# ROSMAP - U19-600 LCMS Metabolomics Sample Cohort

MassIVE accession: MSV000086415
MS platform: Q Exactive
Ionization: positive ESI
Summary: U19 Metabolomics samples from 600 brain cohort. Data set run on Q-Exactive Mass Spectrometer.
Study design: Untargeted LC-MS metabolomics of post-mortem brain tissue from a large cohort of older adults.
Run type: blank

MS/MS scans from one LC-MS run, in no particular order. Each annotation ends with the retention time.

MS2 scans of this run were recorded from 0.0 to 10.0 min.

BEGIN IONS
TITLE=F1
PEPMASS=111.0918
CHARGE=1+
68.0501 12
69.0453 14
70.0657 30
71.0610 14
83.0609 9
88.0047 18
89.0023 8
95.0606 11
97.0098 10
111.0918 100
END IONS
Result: Fragments: 70.0657 C4H8N+, 69.0453 C3H5N2+. The ion is C6H11N2+. (p = 1.00). Retention 474 s.

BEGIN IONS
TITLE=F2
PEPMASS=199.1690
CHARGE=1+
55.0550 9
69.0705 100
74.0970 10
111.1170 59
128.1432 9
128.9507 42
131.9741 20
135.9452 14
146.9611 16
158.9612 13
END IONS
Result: Likely formula C12H22O2 ([M+H]+, ion C12H23O2+). (p = 0.98). Retention 367 s.

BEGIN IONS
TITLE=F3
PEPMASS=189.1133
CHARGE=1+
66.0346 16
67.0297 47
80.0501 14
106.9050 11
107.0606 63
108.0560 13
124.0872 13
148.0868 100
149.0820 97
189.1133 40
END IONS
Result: Ion formula probably C10H13N4+. (p = 0.69). Retention 469 s.

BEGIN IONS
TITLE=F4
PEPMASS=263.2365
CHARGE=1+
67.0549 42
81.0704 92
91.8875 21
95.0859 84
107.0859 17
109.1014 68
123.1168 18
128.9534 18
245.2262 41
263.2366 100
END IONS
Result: The ion is C18H31O+. Class: Fatty Acyls. (p = 1.00). Retention 371 s.

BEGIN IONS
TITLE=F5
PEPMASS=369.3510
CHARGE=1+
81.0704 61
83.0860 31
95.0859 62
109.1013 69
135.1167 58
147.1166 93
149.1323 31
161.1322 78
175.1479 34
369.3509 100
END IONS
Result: The ion is C27H45+. Class: Steroids and steroid derivatives. (p = 1.00). Retention 463 s.

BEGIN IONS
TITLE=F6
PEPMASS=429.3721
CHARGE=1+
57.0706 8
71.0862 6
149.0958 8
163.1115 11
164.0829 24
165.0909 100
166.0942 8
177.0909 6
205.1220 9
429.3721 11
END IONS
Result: The ion is C29H49O2+. Class: Prenol lipids. (p = 0.98). Retention 453 s.
Chance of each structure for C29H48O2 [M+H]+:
- 0.26 Cc1c(C)c2c(c(C)c1O)CCC(C)(C=CCC(C)CCCC(C)CCCC(C)C)O2
- 0.74 something else

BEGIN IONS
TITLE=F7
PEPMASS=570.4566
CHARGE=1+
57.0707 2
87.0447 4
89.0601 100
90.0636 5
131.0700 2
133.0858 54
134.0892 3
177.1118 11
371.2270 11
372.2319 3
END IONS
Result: Fragments: 371.2270 C16H35O9+, 177.1118 C8H17O4+, 133.0858 C6H13O3+, 89.0601 C4H9O2+, 87.0447 C4H7O2+. Likely formula C29H60O9 ([M+NH4]+, ion C29H64NO9+). Class: Organooxygen compounds. (p = 0.96). Retention 371 s.
Chance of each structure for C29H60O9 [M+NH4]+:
- 0.26 CCCCCCCCCCCC(C)OCCOCCOCCOCCOCCOCCOCCOCCO
- 0.14 CCCCCCCCCCCCCOCCOCCOCCOCCOCCOCCOCCOCCO
- 0.04 CCCCCCCCCCC(CC)OCCOCCOCCOCCOCCOCCOCCOCCO (in silico)
- 0.03 CCCCCCC(CCCCCC)OCCOCCOCCOCCOCCOCCOCCOCCO (in silico)
- 0.53 something else

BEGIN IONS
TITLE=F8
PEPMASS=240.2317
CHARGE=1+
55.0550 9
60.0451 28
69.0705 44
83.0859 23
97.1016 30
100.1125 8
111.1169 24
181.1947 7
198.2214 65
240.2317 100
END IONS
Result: The ion is C15H30NO+. (p = 1.00). Retention 491 s.

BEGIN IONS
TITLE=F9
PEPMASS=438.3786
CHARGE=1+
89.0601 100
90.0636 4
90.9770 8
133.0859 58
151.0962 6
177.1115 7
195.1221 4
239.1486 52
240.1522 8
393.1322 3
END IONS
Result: Likely formula C23H48O6 ([M+NH4]+, ion C23H52NO6+). Class: Organooxygen compounds. (p = 0.90). Retention 375 s.
Chance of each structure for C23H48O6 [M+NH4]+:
- 0.13 2-[2-[2-[2-(2-tridecoxyethoxy)ethoxy]ethoxy]ethoxy]ethanol, CCCCCCCCCCCCCOCCOCCOCCOCCOCCO
- 0.08 CCCCCCCCCCCC(C)OCCOCCOCCOCCOCCO (in silico)
- 0.03 CCCCCCCC(CCCCC)OCCOCCOCCOCCOCCO
- 0.76 something else

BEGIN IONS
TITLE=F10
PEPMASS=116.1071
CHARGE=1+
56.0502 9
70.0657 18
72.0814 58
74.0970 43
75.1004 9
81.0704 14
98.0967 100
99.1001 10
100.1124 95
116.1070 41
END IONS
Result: The ion is C6H14NO+. Class: Organooxygen compounds. (p = 1.00). Retention 455 s.

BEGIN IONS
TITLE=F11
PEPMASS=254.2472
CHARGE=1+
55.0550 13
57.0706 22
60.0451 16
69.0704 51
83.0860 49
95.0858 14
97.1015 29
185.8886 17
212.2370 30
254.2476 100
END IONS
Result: The ion is C16H32NO+. (p = 1.00). Retention 397 s.
Chance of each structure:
- 0.12 N-[(Z)-tetradec-9-enyl]acetamide, CCCCC=CCCCCCCCCNC(C)=O as [M+H]+
- 0.07 N-(3-hydroxytetradecan-2-yl)acetamide, CCCCCCCCCCCC(O)C(C)NC(C)=O as [M+H-H2O]+
- 0.81 something else

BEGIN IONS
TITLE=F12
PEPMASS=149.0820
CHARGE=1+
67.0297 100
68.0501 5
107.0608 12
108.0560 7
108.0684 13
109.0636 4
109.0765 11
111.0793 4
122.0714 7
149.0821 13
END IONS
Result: The ion is C7H9N4+. (p = 1.00). Retention 452 s.

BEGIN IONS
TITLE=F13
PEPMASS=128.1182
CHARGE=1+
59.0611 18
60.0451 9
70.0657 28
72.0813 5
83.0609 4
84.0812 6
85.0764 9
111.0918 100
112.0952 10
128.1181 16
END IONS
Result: Fragment formulas: 111.0918 C6H11N2+, 85.0764 C4H9N2+, 84.0812 C5H10N+, 72.0813 C4H10N+, 70.0657 C4H8N+, 59.0611 C2H7N2+. The ion is C6H14N3+. (p = 1.00). Retention 480 s.
Chance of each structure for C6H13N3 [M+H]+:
- 0.10 2-(2-methyl-4,5-dihydroimidazol-1-yl)ethanamine, CC1=NCCN1CCN
- 0.90 something else

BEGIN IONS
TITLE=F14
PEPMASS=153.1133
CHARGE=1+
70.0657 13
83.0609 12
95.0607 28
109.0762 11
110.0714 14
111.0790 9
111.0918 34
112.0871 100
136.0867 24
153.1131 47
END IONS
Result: Ion formula probably C7H13N4+. (p = 0.84). Retention 472 s.

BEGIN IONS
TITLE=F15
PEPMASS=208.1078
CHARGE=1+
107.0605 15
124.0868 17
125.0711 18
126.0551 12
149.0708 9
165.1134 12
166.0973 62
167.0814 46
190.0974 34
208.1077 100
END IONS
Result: The ion is C10H14N3O2+. (p = 1.00). Retention 492 s.

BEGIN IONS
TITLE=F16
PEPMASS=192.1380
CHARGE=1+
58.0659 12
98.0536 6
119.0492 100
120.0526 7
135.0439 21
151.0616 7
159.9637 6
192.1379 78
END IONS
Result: C12H17NO, seen as [M+H]+; assigned to DEET, CCN(CC)C(=O)c1cccc(C)c1. Class: Benzene and substituted derivatives. (p = 0.90). Retention 430 s.
Chance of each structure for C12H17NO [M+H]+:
- 0.90 DEET, CCN(CC)C(=O)c1cccc(C)c1
- 0.03 N,N-diethyl-4-methylbenzamide, CCN(CC)C(=O)c1ccc(C)cc1
- 0.07 something else

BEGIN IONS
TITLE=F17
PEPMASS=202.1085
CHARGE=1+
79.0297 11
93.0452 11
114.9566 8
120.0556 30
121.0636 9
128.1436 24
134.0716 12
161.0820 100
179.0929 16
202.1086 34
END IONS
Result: The ion is C10H12N5+. (p = 0.98). Retention 461 s.

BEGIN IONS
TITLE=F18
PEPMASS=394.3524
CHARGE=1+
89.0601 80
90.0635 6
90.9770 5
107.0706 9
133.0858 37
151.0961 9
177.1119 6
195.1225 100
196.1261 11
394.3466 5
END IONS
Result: Main product ions: 195.1225 C8H19O5+, 151.0961 C6H15O4+, 107.0706 C4H11O3+. Likely formula C21H44O5 ([M+NH4]+, ion C21H48NO5+). Class: Organooxygen compounds. (p = 0.98). Retention 377 s.
Chance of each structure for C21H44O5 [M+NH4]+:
- 0.13 2-[2-[2-(2-tridecoxyethoxy)ethoxy]ethoxy]ethanol, CCCCCCCCCCCCCOCCOCCOCCOCCO
- 0.06 2-[2-[2-(2-tridecan-7-yloxyethoxy)ethoxy]ethoxy]ethanol, CCCCCCC(CCCCCC)OCCOCCOCCOCCO
- 0.04 CCCCCCCCCCCC(C)OCCOCCOCCOCCO (in silico)
- 0.77 something else

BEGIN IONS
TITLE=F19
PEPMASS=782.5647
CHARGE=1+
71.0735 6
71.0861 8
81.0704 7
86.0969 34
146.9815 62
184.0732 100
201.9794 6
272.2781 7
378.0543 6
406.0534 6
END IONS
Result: The ion is C42H82NNaO8P+. Class: Glycerophospholipids. (p = 0.95). Retention 387 s.

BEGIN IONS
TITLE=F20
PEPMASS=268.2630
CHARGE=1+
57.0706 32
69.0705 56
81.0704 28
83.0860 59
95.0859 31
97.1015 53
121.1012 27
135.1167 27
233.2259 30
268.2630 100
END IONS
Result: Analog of FA 18:1 amide; mass difference -14.0157, -CH2. So [M+H]+ of C17H33NO. Reads as one CH2 fewer (demethylated form or lower homolog). Retention 379 s.

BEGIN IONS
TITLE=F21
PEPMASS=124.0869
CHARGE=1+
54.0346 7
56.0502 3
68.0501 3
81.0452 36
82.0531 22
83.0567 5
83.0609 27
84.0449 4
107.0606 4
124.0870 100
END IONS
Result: The ion is C6H10N3+. (p = 1.00). Retention 462 s.

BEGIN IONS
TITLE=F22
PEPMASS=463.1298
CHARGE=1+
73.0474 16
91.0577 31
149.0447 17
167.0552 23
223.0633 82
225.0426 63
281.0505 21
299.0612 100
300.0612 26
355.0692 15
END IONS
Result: [M+H-2H2O]+ of C23H25F3N2O5S; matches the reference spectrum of CC1CN(c2ccc(OC(F)(F)F)cc2)CC(C)N1S(=O)(=O)c1cccc2c1CC(C(=O)O)C2. Stereochemistry is not determined. Retention 383 s.

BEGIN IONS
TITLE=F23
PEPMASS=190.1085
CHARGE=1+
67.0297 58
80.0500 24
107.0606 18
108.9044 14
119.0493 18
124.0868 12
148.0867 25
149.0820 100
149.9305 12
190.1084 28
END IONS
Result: The ion is C9H12N5+. (p = 0.99). Retention 468 s.

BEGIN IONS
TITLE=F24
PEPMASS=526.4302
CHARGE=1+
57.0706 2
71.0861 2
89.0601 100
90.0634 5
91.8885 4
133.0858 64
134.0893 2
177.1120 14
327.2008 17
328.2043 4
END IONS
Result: Likely formula C27H56O8 ([M+NH4]+, ion C27H60NO8+). Class: Organooxygen compounds. (p = 0.97). Retention 373 s.
Chance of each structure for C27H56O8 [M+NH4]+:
- 0.19 CCCCCCCCCCCCCOCCOCCOCCOCCOCCOCCOCCO
- 0.10 CCCCCCCCCCCC(C)OCCOCCOCCOCCOCCOCCOCCO (in silico)
- 0.71 something else

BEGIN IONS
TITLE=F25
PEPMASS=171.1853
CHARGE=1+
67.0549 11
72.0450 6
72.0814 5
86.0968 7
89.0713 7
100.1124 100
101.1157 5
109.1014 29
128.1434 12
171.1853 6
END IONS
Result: Assigned ions: 128.1434 C8H18N+, 100.1124 C6H14N+. Likely formula C10H22N2 ([M+H]+, ion C10H23N2+). (p = 0.91). Retention 431 s.

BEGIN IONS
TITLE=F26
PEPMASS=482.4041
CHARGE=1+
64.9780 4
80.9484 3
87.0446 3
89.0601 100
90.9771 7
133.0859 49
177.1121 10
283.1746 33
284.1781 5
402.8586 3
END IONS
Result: Likely formula C25H52O7 ([M+NH4]+, ion C25H56NO7+). Class: Organooxygen compounds. (p = 0.91). Retention 374 s.
Chance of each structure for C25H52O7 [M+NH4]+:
- 0.28 CCCCCCCCCCCCCOCCOCCOCCOCCOCCOCCO
- 0.06 CCCCCCCCCCCC(C)OCCOCCOCCOCCOCCOCCO (in silico)
- 0.66 something else

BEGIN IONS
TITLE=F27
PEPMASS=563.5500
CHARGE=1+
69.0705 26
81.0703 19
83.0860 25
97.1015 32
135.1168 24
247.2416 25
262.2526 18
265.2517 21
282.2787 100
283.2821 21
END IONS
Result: The ion is C36H71N2O2+. Class: Fatty Acyls. (p = 1.00). Retention 397 s.

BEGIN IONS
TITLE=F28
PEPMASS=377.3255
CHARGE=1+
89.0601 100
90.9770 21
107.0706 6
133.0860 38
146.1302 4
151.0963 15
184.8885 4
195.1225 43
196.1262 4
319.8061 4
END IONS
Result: Likely formula C21H44O5 ([M+H]+, ion C21H45O5+). Class: Organooxygen compounds. (p = 0.98). Retention 379 s.
Chance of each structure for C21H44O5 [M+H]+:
- 0.46 2-[2-[2-(2-tridecoxyethoxy)ethoxy]ethoxy]ethanol, CCCCCCCCCCCCCOCCOCCOCCOCCO
- 0.03 2-[2-[2-[2-(11-methyldodecoxy)ethoxy]ethoxy]ethoxy]ethanol, CC(C)CCCCCCCCCCOCCOCCOCCOCCO
- 0.51 something else

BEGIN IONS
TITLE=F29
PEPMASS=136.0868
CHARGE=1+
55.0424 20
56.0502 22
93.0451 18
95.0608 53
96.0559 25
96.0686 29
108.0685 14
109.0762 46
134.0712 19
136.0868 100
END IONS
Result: The ion is C7H10N3+. (p = 0.94). Retention 454 s.

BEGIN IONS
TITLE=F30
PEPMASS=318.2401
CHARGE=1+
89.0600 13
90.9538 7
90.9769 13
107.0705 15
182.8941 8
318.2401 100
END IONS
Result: The ion is C18H33NNaO2+. Another ion of the same compound would help confirm this. (p = 0.95). Retention 399 s.

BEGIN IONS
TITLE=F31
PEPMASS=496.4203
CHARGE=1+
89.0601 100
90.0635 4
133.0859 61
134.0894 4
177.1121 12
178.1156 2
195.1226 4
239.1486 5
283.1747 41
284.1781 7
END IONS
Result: Likely formula C26H54O7 ([M+NH4]+, ion C26H58NO7+). Class: Organooxygen compounds. (p = 0.91). Retention 394 s.
Chance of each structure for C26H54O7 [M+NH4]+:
- 0.30 3,6,9,12,15,18-Hexaoxadotriacontan-1-ol, CCCCCCCCCCCCCCOCCOCCOCCOCCOCCOCCO
- 0.07 CCCCCCCCCCCCC(C)OCCOCCOCCOCCOCCOCCO (in silico)
- 0.63 something else

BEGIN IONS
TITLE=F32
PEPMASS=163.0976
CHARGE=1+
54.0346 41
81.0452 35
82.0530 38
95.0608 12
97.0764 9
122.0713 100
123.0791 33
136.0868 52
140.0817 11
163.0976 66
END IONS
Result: Main product ions: 136.0868 C7H10N3+, 122.0713 C6H8N3+, 97.0764 C5H9N2+, 95.0608 C5H7N2+, 81.0452 C4H5N2+, 54.0346 C3H4N+. The ion is C8H11N4+. (p = 1.00). Retention 469 s.

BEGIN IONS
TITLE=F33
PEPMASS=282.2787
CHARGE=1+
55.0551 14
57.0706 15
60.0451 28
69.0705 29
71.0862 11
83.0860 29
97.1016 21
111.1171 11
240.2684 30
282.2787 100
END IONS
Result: The ion is C18H36NO+. (p = 1.00). Retention 492 s.
Chance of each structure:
- 0.27 N-[(E)-hexadec-2-enyl]acetamide, CCCCCCCCCCCCCC=CCNC(C)=O as [M+H]+
- 0.08 N-[(2S,3R)-3-hydroxyhexadecan-2-yl]acetamide, CCCCCCCCCCCCCC(O)C(C)NC(C)=O as [M+H-H2O]+
- 0.65 something else

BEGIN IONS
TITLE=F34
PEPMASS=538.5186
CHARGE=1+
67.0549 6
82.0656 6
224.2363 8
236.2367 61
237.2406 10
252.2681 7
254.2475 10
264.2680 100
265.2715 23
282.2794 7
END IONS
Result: Main product ions: 282.2794 C18H36NO+, 264.2680 C18H34N+, 254.2475 C16H32NO+, 252.2681 C17H34N+, 236.2367 C16H30N+, 82.0656 C5H8N+. ceramide; Cer 34:1;O2; C34H67NO3; [M+H]+. Only the total of carbons and double bonds is known. Retention 488 s.

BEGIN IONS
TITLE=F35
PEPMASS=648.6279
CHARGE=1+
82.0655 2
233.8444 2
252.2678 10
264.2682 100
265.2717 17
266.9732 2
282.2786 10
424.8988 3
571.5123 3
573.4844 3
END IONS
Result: [M+H]+ of Cer 18:1;O2/24:1, C42H81NO3 (rule-based lipid annotation). Retention 462 s.
